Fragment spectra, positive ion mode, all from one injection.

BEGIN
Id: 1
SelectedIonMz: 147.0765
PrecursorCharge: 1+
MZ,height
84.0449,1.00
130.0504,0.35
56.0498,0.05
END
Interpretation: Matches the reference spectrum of Glutamine. Formula C5H10N2O3, ion [M+H]+, structure C(=O)(O)C(N)CCC(=N)O. (Organic acids and derivatives / Carboxylic acids and derivatives). Eluted at 6.3 min. Collision energy 35.
Assigned peaks: m/z 130.0504 C5H8NO3+ (loss of NH3) | m/z 84.0449 C4H6NO+ (loss of CH5NO2) | m/z 56.0498 C3H6N+ (loss of C2H5NO3)

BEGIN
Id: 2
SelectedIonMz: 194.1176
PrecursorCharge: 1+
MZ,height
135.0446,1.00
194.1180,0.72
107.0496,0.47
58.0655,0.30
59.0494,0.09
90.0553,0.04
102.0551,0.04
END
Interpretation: Likely formula C11H16NO2 ([M]+, ion C11H16NO2+). Confidence 0.86. Eluted at 6.1 min. Collision energy 35.
Structure candidates for C11H16NO2 [M]+, most likely first: (4-carboxyphenyl)methyl-trimethylazanium, C[N+](C)(C)Cc1ccc(C(=O)O)cc1, p=0.56 | (3-carboxyphenyl)methyl-trimethylazanium, C[N+](C)(C)Cc1cccc(C(=O)O)c1, p=0.06 | other, p=0.38
Assigned peaks: m/z 194.1180 precursor | m/z 135.0446 C8H7O2+ (loss of C3H9N) | m/z 107.0496 C7H7O+ (loss of C4H9NO) | m/z 102.0551 C4H8NO2+ (loss of C7H8) | m/z 90.0553 C3H8NO2+ | m/z 59.0494 C3H7O+ | m/z 58.0655 C3H8N+

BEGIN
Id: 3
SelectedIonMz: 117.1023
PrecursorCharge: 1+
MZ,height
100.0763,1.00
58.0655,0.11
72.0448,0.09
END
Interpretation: Likely formula C5H12N2O ([M+H]+, ion C5H13N2O+). Likely class: Carboxylic acids and derivatives. Confidence 0.98. Eluted at 6.7 min. Collision energy 35.
Structure candidates for C5H12N2O [M+H]+, most likely first: N-monoacetylalkane-alpha,omega-diamine, CC(=O)NCCCN, p=0.36 | N-(3-aminopropyl)-N-methylformamide, CN(C=O)CCCN, p=0.07 | other, p=0.57
Assigned peaks: m/z 100.0763 C5H10NO+ (loss of NH3) | m/z 72.0448 C3H6NO+ (loss of C2H7N) | m/z 58.0655 C3H8N+ (loss of C2H5NO)

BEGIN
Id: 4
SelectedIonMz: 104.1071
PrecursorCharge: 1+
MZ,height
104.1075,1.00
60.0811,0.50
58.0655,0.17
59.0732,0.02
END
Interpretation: C5H14NO, seen as [M]+; assigned to Choline, C[N+](C)(C)CCO. Likely class: Organonitrogen compounds. Confidence 0.93. Eluted at 6.1 min. Collision energy 35.
Structure candidates for C5H14NO [M]+, most likely first: Choline, C[N+](C)(C)CCO, p=0.93 | other, p=0.07
Assigned peaks: m/z 104.1075 precursor | m/z 60.0811 C3H10N+ protonated trimethylamine | m/z 58.0655 C3H8N+ dimethyliminium

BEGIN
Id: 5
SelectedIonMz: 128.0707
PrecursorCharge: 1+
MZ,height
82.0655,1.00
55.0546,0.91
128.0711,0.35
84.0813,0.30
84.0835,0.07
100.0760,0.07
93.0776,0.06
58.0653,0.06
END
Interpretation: Composition C6H10NO2+; not identified further. Possibly formed in the source. Confidence 1.00. Eluted at 7.0 min. Collision energy 35.
Assigned peaks: m/z 128.0711 precursor | m/z 100.0760 C5H10NO+ (loss of CO) | m/z 84.0813 C5H10N+ (loss of CO2) | m/z 82.0655 C5H8N+ (loss of CH2O2) | m/z 58.0653 C3H8N+ (loss of C3H2O2) | m/z 55.0546 C4H7+ (loss of C2H3NO2)

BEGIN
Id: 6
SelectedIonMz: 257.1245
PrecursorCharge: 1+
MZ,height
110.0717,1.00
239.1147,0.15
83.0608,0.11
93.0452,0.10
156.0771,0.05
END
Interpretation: Likely formula C10H16N4O4 ([M+H]+, ion C10H17N4O4+). Likely class: Carboxylic acids and derivatives. Confidence 0.99. Eluted at 6.1 min. Collision energy 35.
Structure candidates for C10H16N4O4 [M+H]+, most likely first: Histidylthreonine, CC(O)C(NC(=O)C(N)Cc1c[nH]cn1)C(=O)O, p=0.42 | Thr-His, CC(O)C(N)C(=O)NC(Cc1cnc[nH]1)C(=O)O, p=0.07 | other, p=0.51
Assigned peaks: m/z 239.1147 C10H15N4O3+ (loss of H2O) | m/z 156.0771 C6H10N3O2+ | m/z 110.0717 C5H8N3+ | m/z 93.0452 C5H5N2+ | m/z 83.0608 C4H7N2+

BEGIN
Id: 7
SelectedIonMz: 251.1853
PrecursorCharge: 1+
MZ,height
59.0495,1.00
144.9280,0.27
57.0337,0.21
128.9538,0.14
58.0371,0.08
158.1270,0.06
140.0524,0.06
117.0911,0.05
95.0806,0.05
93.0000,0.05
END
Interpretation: Likely formula C12H26O5 ([M+H]+, ion C12H27O5+). Likely class: Organooxygen compounds. Confidence 0.96. Eluted at 7.6 min. Collision energy 35.
Structure candidates for C12H26O5 [M+H]+, most likely first: Tetrapropylene glycol, CC(O)COC(C)COC(C)COC(C)CO, p=0.45 | CC(O)COC(C)COCC(C)OCC(C)O, p=0.07 | 3-[3-[3-(3-hydroxypropoxy)propoxy]propoxy]propan-1-ol, OCCCOCCCOCCCOCCCO, p=0.06 | other, p=0.42
Assigned peaks: m/z 117.0911 C6H13O2+ | m/z 59.0495 C3H7O+ | m/z 57.0337 C3H5O+

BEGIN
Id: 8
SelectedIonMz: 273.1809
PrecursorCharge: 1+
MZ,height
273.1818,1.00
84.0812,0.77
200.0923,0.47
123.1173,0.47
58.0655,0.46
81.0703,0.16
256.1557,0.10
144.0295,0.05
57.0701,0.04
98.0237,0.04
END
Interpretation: Likely formula C13H24N2O4 ([M+H]+, ion C13H25N2O4+). Confidence 0.96. Eluted at 6.1 min. Collision energy 35.
Structure candidates for C13H24N2O4 [M+H]+, most likely first: CC1(C)CC(NC(=O)COCC(=O)O)CC(C)(C)N1, p=0.18 | other, p=0.82
Assigned peaks: m/z 273.1818 precursor | m/z 256.1557 C13H22NO4+ (loss of NH3) | m/z 200.0923 C9H14NO4+ (loss of C4H11N) | m/z 144.0295 C5H6NO4+ | m/z 123.1173 C9H15+ | m/z 98.0237 C4H4NO2+ | m/z 84.0812 C5H10N+ | m/z 81.0703 C6H9+ | m/z 58.0655 C3H8N+ | m/z 57.0701 C4H9+

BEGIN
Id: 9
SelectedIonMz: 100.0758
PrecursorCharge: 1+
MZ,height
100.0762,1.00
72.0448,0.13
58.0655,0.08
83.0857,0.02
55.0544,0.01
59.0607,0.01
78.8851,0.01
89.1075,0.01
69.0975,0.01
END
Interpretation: Composition C5H10NO+; not identified further. Possibly formed in the source. Confidence 1.00. Eluted at 6.8 min. Collision energy 35.
Assigned peaks: m/z 100.0762 precursor | m/z 72.0448 C3H6NO+ (loss of C2H4) | m/z 58.0655 C3H8N+ (loss of C2H2O) | m/z 55.0544 C4H7+ (loss of CH3NO)

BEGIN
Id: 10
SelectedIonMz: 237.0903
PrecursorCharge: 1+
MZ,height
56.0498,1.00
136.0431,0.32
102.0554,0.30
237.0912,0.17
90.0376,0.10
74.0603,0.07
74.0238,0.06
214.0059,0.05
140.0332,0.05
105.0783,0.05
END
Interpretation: Likely formula C8H16N2O4S ([M+H]+, ion C8H17N2O4S+). Likely class: Carboxylic acids and derivatives. Confidence 0.95. Eluted at 6.9 min. Collision energy 35.
Structure candidates for C8H16N2O4S [M+H]+, most likely first: homolanthionine, NC(CCSCCC(N)C(=O)O)C(=O)O, p=0.46 | other, p=0.54
Assigned peaks: m/z 237.0912 precursor | m/z 136.0431 C4H10NO2S+ | m/z 102.0554 C4H8NO2+ | m/z 90.0376 C3H8NS+ | m/z 74.0603 C3H8NO+ | m/z 74.0238 C2H4NO2+ | m/z 56.0498 C3H6N+

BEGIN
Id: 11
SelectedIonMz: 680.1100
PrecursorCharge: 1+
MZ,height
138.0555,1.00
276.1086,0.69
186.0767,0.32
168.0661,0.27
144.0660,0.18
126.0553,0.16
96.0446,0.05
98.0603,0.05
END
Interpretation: Likely formula C20H31N3O19P2 ([M+H]+, ion C20H32N3O19P2+). Likely class: Pyrimidine nucleotides. Confidence 0.97. Eluted at 6.0 min. Collision energy 35.
Structure candidates for C20H31N3O19P2 [M+H]+, most likely first: UDP-N-acetylmuramic acid, CC(=O)NC1C(OP(=O)(O)OP(=O)(O)OCC2OC(n3ccc(=O)[nH]c3=O)C(O)C2O)OC(CO)C(O)C1OC(C)C(=O)O, p=0.46 | CC(=O)NC1C(OP(=O)(O)OP(=O)(O)OCC2OC(n3ccc(=O)[nH]c3=O)C(O)C2O)OC(CO)C(O)C1OC(=O)CCO, p=0.07 | other, p=0.47
Assigned peaks: m/z 186.0767 C8H12NO4+ | m/z 168.0661 C8H10NO3+ | m/z 144.0660 C6H10NO3+ | m/z 138.0555 C7H8NO2+ | m/z 126.0553 C6H8NO2+ | m/z 98.0603 C5H8NO+ | m/z 96.0446 C5H6NO+

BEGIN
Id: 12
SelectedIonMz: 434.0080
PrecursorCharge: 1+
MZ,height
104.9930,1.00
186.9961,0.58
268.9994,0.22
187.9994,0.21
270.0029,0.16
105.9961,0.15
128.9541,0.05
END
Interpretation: Not annotated. Eluted at 7.3 min. Collision energy 35.

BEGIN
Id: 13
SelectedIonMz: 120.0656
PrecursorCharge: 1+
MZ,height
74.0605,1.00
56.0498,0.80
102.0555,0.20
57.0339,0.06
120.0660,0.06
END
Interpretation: Likely formula C4H9NO3 ([M+H]+, ion C4H10NO3+). Likely class: Carboxylic acids and derivatives. Confidence 1.00. Eluted at 6.1 min. Collision energy 35.
Structure candidates for C4H9NO3 [M+H]+, most likely first: threonine, CC(O)C(N)C(=O)O, p=0.16 | other, p=0.84
Assigned peaks: m/z 120.0660 precursor | m/z 102.0555 C4H8NO2+ (loss of H2O) | m/z 74.0605 C3H8NO+ (loss of CH2O2) | m/z 57.0339 C3H5O+ (loss of CH5NO2) | m/z 56.0498 C3H6N+ (loss of CH2O2 + H2O)

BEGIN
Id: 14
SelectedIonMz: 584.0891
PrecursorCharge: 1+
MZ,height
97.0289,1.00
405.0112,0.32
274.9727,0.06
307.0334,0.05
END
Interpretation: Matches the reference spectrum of Uridine diphosphate glucose. Formula C15H24N2O17P2, ion [M+NH4]+, structure O=c1nc(O)ccn1C1OC(COP(=O)(O)OP(=O)(O)OC2OC(CO)C(O)C(O)C2O)C(O)C1O. Stereochemistry is not determined. Class: Nucleosides, nucleotides, and analogues > Pyrimidine nucleotides. Eluted at 6.2 min. Collision energy 35.
Assigned peaks: m/z 405.0112 C9H15N2O12P2+ | m/z 307.0334 C9H12N2O8P+ | m/z 274.9727 C5H9O9P2+ | m/z 97.0289 C5H5O2+

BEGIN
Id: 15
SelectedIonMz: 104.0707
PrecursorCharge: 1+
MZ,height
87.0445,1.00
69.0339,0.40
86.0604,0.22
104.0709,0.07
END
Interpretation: Composition C4H10NO2+; not identified further. Confidence 1.00. Eluted at 6.3 min. Collision energy 35.
Assigned peaks: m/z 104.0709 precursor | m/z 87.0445 C4H7O2+ (loss of NH3) | m/z 86.0604 C4H8NO+ (loss of H2O) | m/z 69.0339 C4H5O+ (loss of H2O + NH3)

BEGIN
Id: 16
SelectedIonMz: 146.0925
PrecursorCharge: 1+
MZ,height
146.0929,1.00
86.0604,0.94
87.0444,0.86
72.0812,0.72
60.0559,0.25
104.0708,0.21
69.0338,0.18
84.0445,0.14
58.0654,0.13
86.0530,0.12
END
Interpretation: Likely formula C5H11N3O2 ([M+H]+, ion C5H12N3O2+). Likely class: Carboxylic acids and derivatives. Confidence 0.97. Eluted at 6.3 min. Collision energy 35.
Structure candidates for C5H11N3O2 [M+H]+, most likely first: 4-guanidinobutanoic acid, NC(N)=NCCCC(=O)O, p=0.43 | 4-(hydrazinylmethylideneamino)butanoic acid, NN=CNCCCC(=O)O, p=0.09 | other, p=0.48
Assigned peaks: m/z 146.0929 precursor | m/z 104.0708 C4H10NO2+ (loss of CH2N2) | m/z 87.0444 C4H7O2+ (loss of CH5N3) | m/z 86.0604 C4H8NO+ (loss of CH4N2O) | m/z 84.0445 C4H6NO+ (loss of CH6N2O) | m/z 72.0812 C4H10N+ (loss of CH2N2O2) | m/z 69.0338 C4H5O+ (loss of CH7N3O) | m/z 58.0654 C3H8N+ (loss of C2H4N2O2)

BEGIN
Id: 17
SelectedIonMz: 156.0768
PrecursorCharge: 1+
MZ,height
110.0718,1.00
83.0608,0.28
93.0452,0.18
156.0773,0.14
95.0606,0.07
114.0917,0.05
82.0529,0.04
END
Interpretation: C6H9N3O2, seen as [M+H]+. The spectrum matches histidine, NC(Cc1cnc[nH]1)C(=O)O (MSI level 2). (Organic acids and derivatives > Carboxylic acids and derivatives). Eluted at 6.4 min. Collision energy 35.
Assigned peaks: m/z 156.0773 precursor | m/z 110.0718 C5H8N3+ histidine immonium | m/z 95.0606 C5H7N2+ (loss of CH3NO2) | m/z 93.0452 C5H5N2+ (loss of CH5NO2) | m/z 83.0608 C4H7N2+ from *Cc1cnc[nH]1

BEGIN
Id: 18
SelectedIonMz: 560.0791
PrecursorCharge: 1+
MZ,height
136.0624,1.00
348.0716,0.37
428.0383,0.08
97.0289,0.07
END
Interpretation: [M+H]+ of C15H23N5O14P2: Adenosine 5'-diphosphoribose, Nc1ncnc2c1ncn2C1OC(COP(=O)(O)OP(=O)(O)OCC(O)C(O)C(O)C=O)C(O)C1O, or an isomer much like it. Likely class: Purine nucleotides. Confidence 1.00. Eluted at 6.0 min. Collision energy 35.
Structure candidates for C15H23N5O14P2 [M+H]+, most likely first: Adenosine 5'-diphosphoribose, Nc1ncnc2c1ncn2C1OC(COP(=O)(O)OP(=O)(O)OCC2OC(O)C(O)C2O)C(O)C1O, p=0.13 | other, p=0.87
Assigned peaks: m/z 428.0383 C10H16N5O10P2+ | m/z 136.0624 C5H6N5+ | m/z 97.0289 C5H5O2+

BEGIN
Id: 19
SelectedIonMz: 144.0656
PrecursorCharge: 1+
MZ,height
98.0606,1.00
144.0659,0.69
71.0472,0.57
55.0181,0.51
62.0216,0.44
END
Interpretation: Composition C6H10NO3+; not identified further. Possibly formed in the source. Confidence 1.00. Eluted at 6.2 min. Collision energy 35.
Assigned peaks: m/z 144.0659 precursor | m/z 98.0606 C5H8NO+ (loss of CH2O2) | m/z 55.0181 C3H3O+ (loss of C3H7NO2)

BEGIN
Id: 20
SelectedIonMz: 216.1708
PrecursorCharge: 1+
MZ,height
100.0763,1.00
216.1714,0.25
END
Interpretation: Composition C10H22N3O2+; not identified further. Confidence 1.00. Eluted at 6.6 min. Collision energy 35.
Assigned peaks: m/z 216.1714 precursor | m/z 100.0763 C5H10NO+

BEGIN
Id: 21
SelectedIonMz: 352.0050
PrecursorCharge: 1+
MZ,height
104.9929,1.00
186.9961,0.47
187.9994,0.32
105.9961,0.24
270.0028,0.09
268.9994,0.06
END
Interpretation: No annotation. Eluted at 7.3 min. Collision energy 35.

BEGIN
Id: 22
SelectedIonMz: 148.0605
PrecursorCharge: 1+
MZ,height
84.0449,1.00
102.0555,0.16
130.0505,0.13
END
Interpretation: C5H9NO4, seen as [M+H]+; assigned to glutamic acid, NC(CCC(=O)O)C(=O)O. Likely class: Carboxylic acids and derivatives. Confidence 0.94. Eluted at 6.0 min. Collision energy 35.
Structure candidates for C5H9NO4 [M+H]+, most likely first: glutamic acid, NC(CCC(=O)O)C(=O)O, p=0.94 | other, p=0.06
Assigned peaks: m/z 130.0505 C5H8NO3+ (loss of H2O) | m/z 102.0555 C4H8NO2+ (loss of CH2O2) | m/z 84.0449 C4H6NO+ (loss of CH2O2 + H2O)

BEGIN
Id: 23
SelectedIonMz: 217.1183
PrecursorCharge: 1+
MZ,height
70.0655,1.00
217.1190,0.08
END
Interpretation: Likely formula C9H16N2O4 ([M+H]+, ion C9H17N2O4+). Likely class: Carboxylic acids and derivatives. Confidence 0.99. Eluted at 6.1 min. Collision energy 35.
Structure candidates for C9H16N2O4 [M+H]+, most likely first: prolylthreonine, CC(O)C(NC(=O)C1CCCN1)C(=O)O, p=0.47 | H-thr-pro-oh, CC(O)C(N)C(=O)N1CCCC1C(=O)O, p=0.04 | other, p=0.49
Assigned peaks: m/z 217.1190 precursor | m/z 70.0655 C4H8N+

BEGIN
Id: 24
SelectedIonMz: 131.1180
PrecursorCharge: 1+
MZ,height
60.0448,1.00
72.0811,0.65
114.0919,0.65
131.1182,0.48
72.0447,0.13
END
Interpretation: Likely formula C6H14N2O ([M+H]+, ion C6H15N2O+). Likely class: Carboxylic acids and derivatives. Confidence 0.99. Eluted at 7.6 min. Collision energy 35.
Assigned peaks: m/z 131.1182 precursor | m/z 114.0919 C6H12NO+ (loss of NH3) | m/z 72.0811 C4H10N+ (loss of C2H5NO) | m/z 72.0447 C3H6NO+ (loss of C3H9N) | m/z 60.0448 C2H6NO+ (loss of C4H9N)

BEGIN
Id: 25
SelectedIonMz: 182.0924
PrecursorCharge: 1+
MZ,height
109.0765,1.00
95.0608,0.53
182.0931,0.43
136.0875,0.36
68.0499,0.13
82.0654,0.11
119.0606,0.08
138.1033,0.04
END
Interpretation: Likely formula C8H11N3O2 ([M+H]+, ion C8H12N3O2+). Likely class: Carboxylic acids and derivatives. Confidence 0.99. Eluted at 6.2 min. Collision energy 35.
Structure candidates for C8H11N3O2 [M+H]+, most likely first: CC1NC(C(=O)O)Cc2[nH]cnc21, p=0.36 | CC1(C(=O)O)Cc2nc[nH]c2CN1, p=0.10 | CC1(C(=O)O)NCCc2[nH]cnc21, p=0.04 | Cn1cnc2c1CC(C(=O)O)NC2, p=0.03 | other, p=0.47
Assigned peaks: m/z 182.0931 precursor | m/z 138.1033 C7H12N3+ (loss of CO2) | m/z 136.0875 C7H10N3+ (loss of CH2O2) | m/z 119.0606 C7H7N2+ (loss of CH5NO2) | m/z 109.0765 C6H9N2+ (loss of C2H3NO2) | m/z 95.0608 C5H7N2+ (loss of C3H5NO2) | m/z 82.0654 C5H8N+ | m/z 68.0499 C4H6N+

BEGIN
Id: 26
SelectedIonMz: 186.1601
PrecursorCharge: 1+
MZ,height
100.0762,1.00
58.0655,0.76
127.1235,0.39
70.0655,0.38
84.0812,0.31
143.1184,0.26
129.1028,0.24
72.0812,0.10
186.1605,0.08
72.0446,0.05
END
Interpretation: Likely formula C9H19N3O ([M+H]+, ion C9H20N3O+). Confidence 0.77. Eluted at 6.6 min. Collision energy 35.
Assigned peaks: m/z 186.1605 precursor | m/z 143.1184 C7H15N2O+ (loss of C2H5N) | m/z 129.1028 C6H13N2O+ (loss of C3H7N) | m/z 127.1235 C7H15N2+ (loss of C2H5NO) | m/z 100.0762 C5H10NO+ (loss of C4H10N2) | m/z 84.0812 C5H10N+ | m/z 72.0812 C4H10N+ | m/z 72.0446 C3H6NO+ | m/z 70.0655 C4H8N+ | m/z 58.0655 C3H8N+

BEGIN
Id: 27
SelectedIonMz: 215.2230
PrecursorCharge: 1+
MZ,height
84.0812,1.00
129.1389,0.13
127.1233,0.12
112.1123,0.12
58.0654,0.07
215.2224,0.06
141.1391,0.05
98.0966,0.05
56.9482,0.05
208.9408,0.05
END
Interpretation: Likely formula C11H26N4 ([M+H]+, ion C11H27N4+). Likely class: Organonitrogen compounds. Confidence 0.97. Eluted at 7.6 min. Collision energy 35.
Structure candidates for C11H26N4 [M+H]+, most likely first: C=NCCCNCCCCNCCCN, p=0.23 | 1,4,8,12-tetrazacyclopentadecane, C1CNCCCNCCNCCCNC1, p=0.06 | 1,4,7,11-tetrazacyclopentadecane, C1CCNCCNCCNCCCNC1, p=0.04 | other, p=0.67
Assigned peaks: m/z 215.2224 precursor | m/z 141.1391 C8H17N2+ (loss of C3H10N2) | m/z 129.1389 C7H17N2+ (loss of C4H10N2) | m/z 127.1233 C7H15N2+ (loss of C4H12N2) | m/z 112.1123 C7H14N+ | m/z 98.0966 C6H12N+ | m/z 84.0812 C5H10N+ | m/z 58.0654 C3H8N+

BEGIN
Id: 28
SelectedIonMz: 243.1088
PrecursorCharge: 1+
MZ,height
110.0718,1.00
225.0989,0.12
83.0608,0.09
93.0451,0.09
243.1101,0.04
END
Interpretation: Composition C9H15N4O4+; not identified further. Likely class: Carboxylic acids and derivatives. Confidence 1.00. Eluted at 6.1 min. Collision energy 35.
Assigned peaks: m/z 243.1101 precursor | m/z 225.0989 C9H13N4O3+ (loss of H2O) | m/z 110.0718 C5H8N3+ | m/z 93.0451 C5H5N2+ | m/z 83.0608 C4H7N2+

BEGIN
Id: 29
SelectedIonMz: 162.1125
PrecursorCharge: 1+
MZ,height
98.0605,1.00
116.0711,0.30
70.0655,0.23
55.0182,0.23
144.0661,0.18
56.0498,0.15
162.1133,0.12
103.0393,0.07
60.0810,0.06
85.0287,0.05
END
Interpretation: Composition C7H16NO3+; not identified further. Confidence 1.00. Eluted at 6.2 min. Collision energy 35.
Assigned peaks: m/z 162.1133 precursor | m/z 116.0711 C5H10NO2+ (loss of C2H6O) | m/z 103.0393 C4H7O3+ (loss of C3H9N) | m/z 98.0605 C5H8NO+ (loss of C2H8O2) | m/z 85.0287 C4H5O2+ (loss of C3H11NO) | m/z 70.0655 C4H8N+ (loss of C3H8O3) | m/z 60.0810 C3H10N+ | m/z 56.0498 C3H6N+ | m/z 55.0182 C3H3O+

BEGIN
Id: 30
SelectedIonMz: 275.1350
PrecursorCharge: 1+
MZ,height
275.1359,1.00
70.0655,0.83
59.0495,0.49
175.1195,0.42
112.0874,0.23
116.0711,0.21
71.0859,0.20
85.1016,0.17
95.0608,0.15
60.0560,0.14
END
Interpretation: Likely formula C10H18N4O5 ([M+H]+, ion C10H19N4O5+). Likely class: Carboxylic acids and derivatives. Confidence 1.00. Eluted at 6.2 min. Collision energy 35.
Assigned peaks: m/z 275.1359 precursor | m/z 175.1195 C6H15N4O2+ | m/z 116.0711 C5H10NO2+ | m/z 112.0874 C5H10N3+ | m/z 95.0608 C5H7N2+ | m/z 85.1016 C6H13+ | m/z 71.0859 C5H11+ | m/z 70.0655 C4H8N+ | m/z 59.0495 C3H7O+

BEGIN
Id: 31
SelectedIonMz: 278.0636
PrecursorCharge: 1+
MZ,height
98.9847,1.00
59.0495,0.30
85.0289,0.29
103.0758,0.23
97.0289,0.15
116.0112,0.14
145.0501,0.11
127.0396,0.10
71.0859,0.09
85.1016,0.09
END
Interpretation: Likely formula C6H13O9P ([M+NH4]+, ion C6H17NO9P+). Confidence 0.98. Eluted at 6.3 min. Collision energy 35.
Structure candidates for C6H13O9P [M+NH4]+, most likely first: Glucose 6-phosphate, O=P(O)(O)OCC1OC(O)C(O)C(O)C1O, p=0.45 | other, p=0.55
Assigned peaks: m/z 145.0501 C6H9O4+ | m/z 127.0396 C6H7O3+ | m/z 103.0758 C5H11O2+ | m/z 98.9847 H4O4P+ | m/z 97.0289 C5H5O2+ | m/z 85.1016 C6H13+ | m/z 85.0289 C4H5O2+ | m/z 71.0859 C5H11+ | m/z 59.0495 C3H7O+

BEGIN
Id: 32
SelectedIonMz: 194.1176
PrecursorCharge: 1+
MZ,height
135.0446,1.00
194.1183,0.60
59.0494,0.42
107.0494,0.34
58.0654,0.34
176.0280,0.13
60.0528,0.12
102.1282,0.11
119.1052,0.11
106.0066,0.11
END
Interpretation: Composition C11H16NO2+; not identified further. Confidence 1.00. Eluted at 8.2 min. Collision energy 35.
Structure candidates for C11H16NO2 [M]+, most likely first: (4-carboxyphenyl)methyl-trimethylazanium, C[N+](C)(C)Cc1ccc(C(=O)O)cc1, p=0.33 | other, p=0.67
Assigned peaks: m/z 194.1183 precursor | m/z 135.0446 C8H7O2+ (loss of C3H9N) | m/z 107.0494 C7H7O+ (loss of C4H9NO) | m/z 59.0494 C3H7O+ | m/z 58.0654 C3H8N+

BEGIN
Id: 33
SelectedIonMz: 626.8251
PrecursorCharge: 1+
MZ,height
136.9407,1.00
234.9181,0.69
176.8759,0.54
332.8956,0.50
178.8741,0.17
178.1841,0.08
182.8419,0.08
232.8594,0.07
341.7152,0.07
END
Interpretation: Not annotated. Eluted at 7.2 min. Collision energy 35.

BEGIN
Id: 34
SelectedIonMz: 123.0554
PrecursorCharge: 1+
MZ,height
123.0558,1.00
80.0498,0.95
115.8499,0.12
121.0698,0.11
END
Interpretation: Likely formula C6H6N2O ([M+H]+, ion C6H7N2O+). Confidence 0.93. Eluted at 7.1 min. Collision energy 35.
Structure candidates for C6H6N2O [M+H]+, most likely first: Nicotinamide, NC(=O)c1cccnc1, p=0.48 | Isonicotinamide, NC(=O)c1ccncc1, p=0.18 | 4H-pyrrolo[1,2-e][1,2,5]oxadiazine, C1=NOc2cccn2C1, p=0.04 | other, p=0.30
Assigned peaks: m/z 123.0558 precursor | m/z 80.0498 C5H6N+ (loss of HNCO)

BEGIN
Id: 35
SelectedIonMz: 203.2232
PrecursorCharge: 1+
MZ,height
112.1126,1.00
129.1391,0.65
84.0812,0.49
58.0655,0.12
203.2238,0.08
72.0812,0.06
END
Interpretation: Level 2: Spermine | C10H26N4 | [M+H]+ | NCCCNCCCCNCCCN. Belongs to Organic nitrogen compounds > Organonitrogen compounds. Eluted at 5.7 min. Collision energy 35.
Assigned peaks: m/z 203.2238 precursor | m/z 129.1391 C7H17N2+ from *CCCCNCCCN | m/z 84.0812 C5H10N+ | m/z 72.0812 C4H10N+ | m/z 58.0655 C3H8N+

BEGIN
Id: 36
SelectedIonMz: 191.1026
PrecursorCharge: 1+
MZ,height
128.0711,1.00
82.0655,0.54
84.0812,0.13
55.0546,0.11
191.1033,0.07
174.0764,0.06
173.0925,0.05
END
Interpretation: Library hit: 2,6-diaminopimelic acid; C7H14N2O4; [M+H]+; NC(CCCC(N)C(=O)O)C(=O)O. Compound class: Carboxylic acids and derivatives. Eluted at 6.9 min. Collision energy 35.
Assigned peaks: m/z 191.1033 precursor | m/z 174.0764 C7H12NO4+ (loss of NH3) | m/z 173.0925 C7H13N2O3+ (loss of H2O) | m/z 128.0711 C6H10NO2+ (loss of CH5NO2) | m/z 84.0812 C5H10N+ | m/z 82.0655 C5H8N+ | m/z 55.0546 C4H7+

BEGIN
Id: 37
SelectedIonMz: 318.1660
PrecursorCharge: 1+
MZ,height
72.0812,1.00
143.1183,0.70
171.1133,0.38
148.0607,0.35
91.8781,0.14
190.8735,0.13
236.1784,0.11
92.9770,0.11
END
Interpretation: Likely formula C13H23N3O6 ([M+H]+, ion C13H24N3O6+). Likely class: Polypeptides. Confidence 0.97. Eluted at 6.0 min. Collision energy 35.
Structure candidates for C13H23N3O6 [M+H]+, most likely first: Ala-Val-Glu, CC(N)C(=O)NC(C(=O)NC(CCC(=O)O)C(=O)O)C(C)C, p=0.47 | other, p=0.53
Assigned peaks: m/z 171.1133 C8H15N2O2+ | m/z 148.0607 C5H10NO4+ | m/z 143.1183 C7H15N2O+ | m/z 72.0812 C4H10N+

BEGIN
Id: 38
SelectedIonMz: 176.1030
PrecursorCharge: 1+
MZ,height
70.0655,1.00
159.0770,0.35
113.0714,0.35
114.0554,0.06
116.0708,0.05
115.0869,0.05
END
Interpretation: C6H13N3O3, seen as [M+H]+. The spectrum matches Citrulline, NC(=O)NCCCC(N)C(=O)O (MSI level 2). Class: Organic acids and derivatives / Carboxylic acids and derivatives. Eluted at 6.4 min. Collision energy 35.
Assigned peaks: m/z 159.0770 C6H11N2O3+ (loss of NH3) | m/z 116.0708 C5H10NO2+ from *CCCC(N)C(=O)O | m/z 115.0869 C5H11N2O+ (loss of CH3NO2) | m/z 114.0554 C5H8NO2+ (loss of CH6N2O) | m/z 113.0714 C5H9N2O+ (loss of CH5NO2) | m/z 70.0655 C4H8N+

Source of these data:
Sample origin: Vibrio cholerae
Mass spectrometer: Thermo Fusion Orbitrap
Run details: genotype: wild type; method: hilic pos; strain: N16961 background; material: bacterial cells; sample source: Bacterial origin
Dataset: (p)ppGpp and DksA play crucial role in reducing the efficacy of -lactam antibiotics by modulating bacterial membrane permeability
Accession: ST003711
